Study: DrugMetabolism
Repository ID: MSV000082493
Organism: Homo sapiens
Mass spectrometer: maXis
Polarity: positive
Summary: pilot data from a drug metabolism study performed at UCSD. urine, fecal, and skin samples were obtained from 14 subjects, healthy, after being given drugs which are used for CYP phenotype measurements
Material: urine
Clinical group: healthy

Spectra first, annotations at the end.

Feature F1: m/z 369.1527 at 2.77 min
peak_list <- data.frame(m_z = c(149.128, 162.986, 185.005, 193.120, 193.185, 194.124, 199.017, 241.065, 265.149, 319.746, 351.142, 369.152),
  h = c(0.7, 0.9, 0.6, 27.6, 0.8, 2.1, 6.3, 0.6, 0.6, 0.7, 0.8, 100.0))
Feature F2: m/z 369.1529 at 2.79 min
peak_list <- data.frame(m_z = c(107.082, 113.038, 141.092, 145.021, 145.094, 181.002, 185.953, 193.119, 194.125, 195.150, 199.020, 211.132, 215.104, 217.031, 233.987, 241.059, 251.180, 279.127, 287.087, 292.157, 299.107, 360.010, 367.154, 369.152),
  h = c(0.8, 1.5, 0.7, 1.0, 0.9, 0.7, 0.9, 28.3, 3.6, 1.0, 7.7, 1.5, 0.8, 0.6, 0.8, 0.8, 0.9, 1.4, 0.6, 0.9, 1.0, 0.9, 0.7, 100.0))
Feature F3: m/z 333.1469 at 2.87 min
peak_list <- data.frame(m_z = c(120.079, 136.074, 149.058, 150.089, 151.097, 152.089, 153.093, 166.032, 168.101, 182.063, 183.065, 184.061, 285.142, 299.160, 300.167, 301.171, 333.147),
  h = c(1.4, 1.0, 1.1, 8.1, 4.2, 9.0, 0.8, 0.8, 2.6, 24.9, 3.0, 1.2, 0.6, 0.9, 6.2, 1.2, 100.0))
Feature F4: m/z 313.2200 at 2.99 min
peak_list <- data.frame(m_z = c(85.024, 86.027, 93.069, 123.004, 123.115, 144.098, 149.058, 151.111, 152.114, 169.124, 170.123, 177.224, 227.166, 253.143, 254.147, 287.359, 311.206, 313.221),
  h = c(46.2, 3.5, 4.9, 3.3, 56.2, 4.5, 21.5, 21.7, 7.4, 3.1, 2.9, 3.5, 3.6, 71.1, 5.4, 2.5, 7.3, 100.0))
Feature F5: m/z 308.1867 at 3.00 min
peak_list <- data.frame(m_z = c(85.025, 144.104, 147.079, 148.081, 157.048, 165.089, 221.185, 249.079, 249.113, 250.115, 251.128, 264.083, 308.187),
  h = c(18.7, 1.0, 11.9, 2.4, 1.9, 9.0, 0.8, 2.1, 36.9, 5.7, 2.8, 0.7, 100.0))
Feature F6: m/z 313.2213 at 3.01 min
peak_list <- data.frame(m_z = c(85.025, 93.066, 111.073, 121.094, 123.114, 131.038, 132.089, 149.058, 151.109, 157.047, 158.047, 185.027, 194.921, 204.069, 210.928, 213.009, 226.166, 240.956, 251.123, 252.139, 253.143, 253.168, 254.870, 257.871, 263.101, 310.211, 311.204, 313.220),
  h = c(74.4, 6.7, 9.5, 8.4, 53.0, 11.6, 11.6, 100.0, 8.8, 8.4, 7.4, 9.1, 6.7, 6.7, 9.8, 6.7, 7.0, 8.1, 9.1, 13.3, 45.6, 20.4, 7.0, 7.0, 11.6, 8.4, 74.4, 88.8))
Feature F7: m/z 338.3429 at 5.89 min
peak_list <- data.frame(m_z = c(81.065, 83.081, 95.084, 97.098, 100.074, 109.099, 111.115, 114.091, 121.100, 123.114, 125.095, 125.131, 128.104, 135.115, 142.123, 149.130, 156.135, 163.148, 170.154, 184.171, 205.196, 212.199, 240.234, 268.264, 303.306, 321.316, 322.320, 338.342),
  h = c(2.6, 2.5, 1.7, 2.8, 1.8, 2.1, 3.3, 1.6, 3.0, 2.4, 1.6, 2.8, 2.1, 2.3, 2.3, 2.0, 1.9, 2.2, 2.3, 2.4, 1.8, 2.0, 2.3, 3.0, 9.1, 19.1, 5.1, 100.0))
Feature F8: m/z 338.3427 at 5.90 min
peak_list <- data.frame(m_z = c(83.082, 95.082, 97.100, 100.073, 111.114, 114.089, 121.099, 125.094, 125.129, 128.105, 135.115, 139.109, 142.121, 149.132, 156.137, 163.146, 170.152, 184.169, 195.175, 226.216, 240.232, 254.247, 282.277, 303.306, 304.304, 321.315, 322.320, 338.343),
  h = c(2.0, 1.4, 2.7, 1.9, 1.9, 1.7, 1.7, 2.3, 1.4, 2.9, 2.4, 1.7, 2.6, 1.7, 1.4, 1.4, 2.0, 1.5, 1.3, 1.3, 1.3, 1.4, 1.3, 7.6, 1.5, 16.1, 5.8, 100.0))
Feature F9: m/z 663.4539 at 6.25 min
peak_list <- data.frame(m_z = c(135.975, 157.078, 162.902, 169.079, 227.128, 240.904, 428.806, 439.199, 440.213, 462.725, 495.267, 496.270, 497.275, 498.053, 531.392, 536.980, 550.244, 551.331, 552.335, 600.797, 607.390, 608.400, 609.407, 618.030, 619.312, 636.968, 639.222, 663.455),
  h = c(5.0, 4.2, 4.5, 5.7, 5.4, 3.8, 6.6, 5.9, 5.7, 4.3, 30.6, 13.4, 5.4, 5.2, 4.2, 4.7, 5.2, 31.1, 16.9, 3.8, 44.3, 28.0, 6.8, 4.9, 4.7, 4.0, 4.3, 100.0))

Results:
F1 (369.1527): Ion C16H26NaO8+, likely [M+Na]+ of C16H26O8; structure open.
Peaks:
369.152 = C16H26NaO8+ precursor
193.120 = C10H18NaO2+
F2 (369.1529): Ion C16H26NaO8+, likely [M+Na]+ of C16H26O8; structure open.
Peaks:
369.152 = C16H26NaO8+ precursor
211.132 = C12H19O3+
199.020 = C6H8NaO6+
193.119 = C10H18NaO2+
113.038 = C9H5+
F3 (333.1469): No confident match or formula.
F4 (313.2200): No confident match or formula.
F5 (308.1867): The ion is C17H26NO4+.
Peaks:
308.187 = C17H26NO4+ precursor
251.128 = C14H19O4+ (loss of C3H7N)
249.113 = C14H17O4+ (loss of C3H9N)
165.089 = C10H13O2+
157.048 = C7H9O4+
147.079 = C10H11O+
F6 (313.2213): No annotation.
F7 (338.3429): Lipid FA 22:1 amide (C22H43NO, [M+H]+); chains and positions are not fixed.
Peaks:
338.342 = C22H44NO+ precursor
321.316 = C22H41O+ (loss of NH3)
303.306 = C22H39+ (loss of H2O + NH3)
268.264 = C17H34NO+ (loss of C5H10)
240.234 = C15H30NO+ (loss of C7H14)
212.199 = C13H26NO+
184.171 = C11H22NO+
170.154 = C10H20NO+
163.148 = C12H19+
142.123 = C8H16NO+
135.115 = C10H15+
125.131 = C9H17+
125.095 = C8H13O+
121.100 = C9H13+
114.091 = C6H12NO+
111.115 = C8H15+
109.099 = C8H13+
F8 (338.3427): Lipid FA 22:1 amide (C22H43NO, [M+H]+); chains and positions are not fixed.
Peaks:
338.343 = C22H44NO+ precursor
321.315 = C22H41O+ (loss of NH3)
303.306 = C22H39+ (loss of H2O + NH3)
282.277 = C18H36NO+ (loss of C4H8)
254.247 = C16H32NO+ (loss of C6H12)
240.232 = C15H30NO+ (loss of C7H14)
226.216 = C14H28NO+
195.175 = C13H23O+
184.169 = C11H22NO+
170.152 = C10H20NO+
156.137 = C9H18NO+
149.132 = C11H17+
142.121 = C8H16NO+
135.115 = C10H15+
128.105 = C7H14NO+
125.094 = C8H13O+
97.100 = C7H13+
F9 (663.4539): Level 3: C42H63O4P | [M+H]+ | Tris(2,4-di-tert-butylphenyl)phosphate or isomer | c1c(C(C)(C)C)ccc(OP(=O)(Oc2ccc(C(C)(C)C)cc2C(C)(C)C)Oc2ccc(C(C)(C)C)cc2C(C)(C)C)c1C(C)(C)C. Compound class: Organic acids and derivatives / Organic phosphoric acids and derivatives.
Peaks:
663.455 = C42H64O4P+ precursor
607.390 = C38H56O4P+ (loss of C4H8)
551.331 = C34H48O4P+
495.267 = C30H40O4P+
439.199 = C26H32O4P+
